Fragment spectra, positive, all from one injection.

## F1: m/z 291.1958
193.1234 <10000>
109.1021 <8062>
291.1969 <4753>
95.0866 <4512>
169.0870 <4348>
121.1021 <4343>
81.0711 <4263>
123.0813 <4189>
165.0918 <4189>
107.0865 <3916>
Ion formula C18H27O3+; adduct and structure open. Observed at 12.7 min.
Annotated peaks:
  81.0711: C6H9+
  95.0866: C7H11+
  107.0865: C8H11+
  109.1021: C8H13+
  165.0918: C10H13O2+
  169.0870: C9H13O3+
  193.1234: C12H17O2+
  291.1969: precursor

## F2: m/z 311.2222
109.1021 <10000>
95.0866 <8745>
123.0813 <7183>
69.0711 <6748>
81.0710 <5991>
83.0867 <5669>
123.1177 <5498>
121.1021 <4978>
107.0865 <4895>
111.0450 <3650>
Ion formula C18H31O4+; adduct and structure open. Observed at 12.7 min.
Annotated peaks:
  69.0711: C5H9+
  81.0710: C6H9+
  83.0867: C6H11+
  95.0866: C7H11+
  107.0865: C8H11+
  109.1021: C8H13+
  111.0450: C6H7O2+
  123.1177: C9H15+

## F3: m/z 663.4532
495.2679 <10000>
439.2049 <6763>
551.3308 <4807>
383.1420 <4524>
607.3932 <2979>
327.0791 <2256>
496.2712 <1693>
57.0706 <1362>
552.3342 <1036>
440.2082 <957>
Neutral formula C42H63O4P ([M+H]+); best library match Tris(2,4-di-tert-butylphenyl)phosphate, SMILES CC(C)(C)c1ccc(OP(=O)(Oc2ccc(C(C)(C)C)cc2C(C)(C)C)Oc2ccc(C(C)(C)C)cc2C(C)(C)C)c(C(C)(C)C)c1. Compound class: Organic phosphoric acids and derivatives. Observed at 12.9 min.
Annotated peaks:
  495.2679: C30H40O4P+
  551.3308: C34H48O4P+

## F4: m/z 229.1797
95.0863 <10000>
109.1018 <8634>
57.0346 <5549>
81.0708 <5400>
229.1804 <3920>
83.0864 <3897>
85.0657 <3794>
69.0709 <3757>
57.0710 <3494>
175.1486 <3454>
C13H25O3+; most likely C13H24O3 as [M+H]+. No structure assigned. Observed at 11.7 min.
Annotated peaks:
  57.0346: C3H5O+
  57.0710: C4H9+
  69.0709: C5H9+
  81.0708: C6H9+
  83.0864: C6H11+
  85.0657: C5H9O+
  95.0863: C7H11+
  109.1018: C8H13+
  175.1486: C13H19+
  229.1804: precursor

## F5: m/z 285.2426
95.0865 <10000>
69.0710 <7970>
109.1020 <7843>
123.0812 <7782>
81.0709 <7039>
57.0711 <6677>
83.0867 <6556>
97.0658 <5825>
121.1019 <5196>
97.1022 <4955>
C17H33O3+; most likely C17H32O3 as [M+H]+. No structure assigned. Observed at 12.9 min.
Annotated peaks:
  57.0711: C4H9+
  69.0710: C5H9+
  81.0709: C6H9+
  83.0867: C6H11+
  95.0865: C7H11+
  97.0658: C6H9O+
  97.1022: C7H13+
  109.1020: C8H13+

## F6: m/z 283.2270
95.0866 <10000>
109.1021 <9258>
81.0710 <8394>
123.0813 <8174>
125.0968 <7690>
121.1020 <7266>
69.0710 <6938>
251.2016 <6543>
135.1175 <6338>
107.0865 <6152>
Ion formula C17H31O3+; adduct and structure open. Observed at 12.6 min.
Annotated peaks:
  69.0710: C5H9+
  81.0710: C6H9+
  95.0866: C7H11+
  107.0865: C8H11+
  109.1021: C8H13+
  125.0968: C8H13O+
  135.1175: C10H15+
  251.2016: C16H27O2+

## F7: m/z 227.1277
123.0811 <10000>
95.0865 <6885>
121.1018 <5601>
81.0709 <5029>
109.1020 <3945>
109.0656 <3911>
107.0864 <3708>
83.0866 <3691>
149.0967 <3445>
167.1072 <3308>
C12H19O4+; most likely C12H18O4 as [M+H]+. No structure assigned. Observed at 13.0 min.
Annotated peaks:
  81.0709: C6H9+
  83.0866: C6H11+
  95.0865: C7H11+
  107.0864: C8H11+
  109.0656: C7H9O+
  109.1020: C8H13+
  149.0967: C10H13O+
  167.1072: C10H15O2+

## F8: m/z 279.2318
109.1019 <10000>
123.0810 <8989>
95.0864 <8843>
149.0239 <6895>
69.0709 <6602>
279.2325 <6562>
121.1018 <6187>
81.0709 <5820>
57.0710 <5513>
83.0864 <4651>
Ion formula C18H31O2+; adduct and structure open. Observed at 13.1 min.
Annotated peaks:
  57.0710: C4H9+
  69.0709: C5H9+
  81.0709: C6H9+
  83.0864: C6H11+
  95.0864: C7H11+
  109.1019: C8H13+
  279.2325: precursor

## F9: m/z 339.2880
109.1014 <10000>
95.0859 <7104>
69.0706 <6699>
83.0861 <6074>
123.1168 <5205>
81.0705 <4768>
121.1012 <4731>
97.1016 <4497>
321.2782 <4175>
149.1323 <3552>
Ion formula C21H39O3+; adduct and structure open. Observed at 11.9 min.
Annotated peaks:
  69.0706: C5H9+
  81.0705: C6H9+
  83.0861: C6H11+
  95.0859: C7H11+
  97.1016: C7H13+
  109.1014: C8H13+
  123.1168: C9H15+

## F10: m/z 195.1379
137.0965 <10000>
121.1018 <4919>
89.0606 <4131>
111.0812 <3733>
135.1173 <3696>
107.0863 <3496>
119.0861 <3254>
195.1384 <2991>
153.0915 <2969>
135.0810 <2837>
Ion formula C12H19O2+; adduct and structure open. Observed at 13.1 min.
Annotated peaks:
  107.0863: C8H11+
  111.0812: C7H11O+
  119.0861: C9H11+
  135.1173: C10H15+
  137.0965: C9H13O+
  153.0915: C9H13O2+
  195.1384: precursor

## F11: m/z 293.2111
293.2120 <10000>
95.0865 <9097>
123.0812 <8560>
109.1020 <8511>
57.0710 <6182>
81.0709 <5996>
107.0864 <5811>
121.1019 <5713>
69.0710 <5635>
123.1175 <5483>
Ion formula C18H29O3+; adduct and structure open. Observed at 11.7 min.
Annotated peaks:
  57.0710: C4H9+
  69.0710: C5H9+
  81.0709: C6H9+
  95.0865: C7H11+
  107.0864: C8H11+
  109.1020: C8H13+
  123.1175: C9H15+
  293.2120: precursor

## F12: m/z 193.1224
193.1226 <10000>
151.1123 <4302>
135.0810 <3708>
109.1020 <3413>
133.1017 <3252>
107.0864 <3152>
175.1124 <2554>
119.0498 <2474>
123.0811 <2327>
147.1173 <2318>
Ion formula C12H17O2+; adduct and structure open. Observed at 12.7 min.
Annotated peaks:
  107.0864: C8H11+
  109.1020: C8H13+
  119.0498: C8H7O+
  147.1173: C11H15+
  151.1123: C10H15O+
  175.1124: C12H15O+
  193.1226: precursor

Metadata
Source given for the study: environmental samples
Preparation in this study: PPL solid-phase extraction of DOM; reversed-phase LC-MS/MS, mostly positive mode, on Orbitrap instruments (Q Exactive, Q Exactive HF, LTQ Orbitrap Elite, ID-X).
Extract: PPL solid-phase extraction
Method: laboratory 12
Material: algae extract 5% in marine DOM
Study: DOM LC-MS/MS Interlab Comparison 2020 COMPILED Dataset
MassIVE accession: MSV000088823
